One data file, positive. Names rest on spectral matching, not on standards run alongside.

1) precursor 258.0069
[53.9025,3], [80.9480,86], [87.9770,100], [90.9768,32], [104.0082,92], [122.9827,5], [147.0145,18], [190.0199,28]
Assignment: Unknown. RT = 7.6 min

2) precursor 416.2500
[73.0286,48] [C3H5O2+], [87.0442,4] [C4H7O2+], [89.0597,100] [C4H9O2+], [133.0858,55] [C6H13O3+], [134.0896,3], [177.1121,16] [C8H17O4+], [205.1068,3], [327.2020,3], [371.2280,14] [C16H35O9+], [399.2204,3]
Assignment: Likely formula C17H34O10 ([M+NH4]+, ion C17H38NO10+). Estimated probability 0.90. RT = 8.5 min.
Ranked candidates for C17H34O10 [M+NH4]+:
- O=COCCOCCOCCOCCOCCOCCOCCOCCO (in silico) (21%)
- something else (79%)

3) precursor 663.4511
[57.0704,10], [59.0495,7], [90.9770,8], [212.7797,7], [309.6726,7], [383.1402,40] [C22H24O4P+], [439.2030,58] [C26H32O4P+], [495.2662,100] [C30H40O4P+], [551.3265,58] [C34H48O4P+], [607.3870,14]
Assignment: Formula C42H63O4P, ion [M+H]+. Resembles Tris(2,4-di-tert-butylphenyl)phosphate (CC(C)(C)c1ccc(OP(=O)(Oc2ccc(C(C)(C)C)cc2C(C)(C)C)Oc2ccc(C(C)(C)C)cc2C(C)(C)C)c(C(C)(C)C)c1) but not peak for peak; possibly an isomer. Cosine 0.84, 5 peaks. RT = 7.6 min

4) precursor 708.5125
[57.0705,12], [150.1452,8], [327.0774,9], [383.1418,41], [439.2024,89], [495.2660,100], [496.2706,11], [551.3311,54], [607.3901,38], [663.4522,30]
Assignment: Unassigned. RT = 7.5 min

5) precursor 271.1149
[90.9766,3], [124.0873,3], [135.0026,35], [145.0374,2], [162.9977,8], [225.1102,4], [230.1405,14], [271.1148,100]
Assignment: No annotation. RT = 8.1 min

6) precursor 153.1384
[59.0608,2] [C2H7N2+], [70.0654,2] [C4H8N+], [71.0607,2] [C3H7N2+], [111.0916,6] [C6H11N2+], [112.0754,2], [112.0866,4], [112.1120,3] [C7H14N+], [124.0867,1], [136.0866,2], [153.1385,100] [C9H17N2+ precursor]
Assignment: The ion is C9H17N2+. Estimated probability 0.96. RT = 8.2 min

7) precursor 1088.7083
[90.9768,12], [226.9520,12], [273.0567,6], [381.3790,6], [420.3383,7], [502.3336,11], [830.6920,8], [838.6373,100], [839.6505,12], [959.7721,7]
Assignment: Not annotated. RT = 8.2 min

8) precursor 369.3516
[81.0703,35] [C6H9+], [90.9767,38], [95.0855,51] [C7H11+], [109.1015,34] [C8H13+], [135.1171,45] [C10H15+], [147.1166,69] [C11H15+], [149.1332,26] [C11H17+], [161.1325,66] [C12H17+], [175.1490,21] [C13H19+], [369.3519,100] [C27H45+ precursor]
Assignment: The ion is C27H45+. Estimated probability 1.00. RT = 7.4 min

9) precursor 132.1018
[69.0701,4] [C5H9+], [72.9373,17], [86.0964,100] [C5H12N+], [87.0997,4], [88.0042,12], [89.0019,6], [90.9476,10], [97.0094,6], [113.9636,13], [122.0191,4]
Assignment: Likely formula C6H13NO2 ([M+H]+, ion C6H14NO2+). Estimated probability 0.97. RT = 8.5 min.
Ranked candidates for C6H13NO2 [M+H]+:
- Leucine, CC(C)CC(N)C(=O)O (14%)
- Isoleucine, CCC(C)C(N)C(=O)O (12%)
- Norleucine, CCCCC(N)C(=O)O (5%)
- something else (69%)

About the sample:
Source given for the study: environmental samples
Acquired on: Q Exactive
Preparation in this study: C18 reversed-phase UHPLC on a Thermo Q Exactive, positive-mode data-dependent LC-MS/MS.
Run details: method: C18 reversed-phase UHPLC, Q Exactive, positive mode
Title: EMP 500 Metabolomics
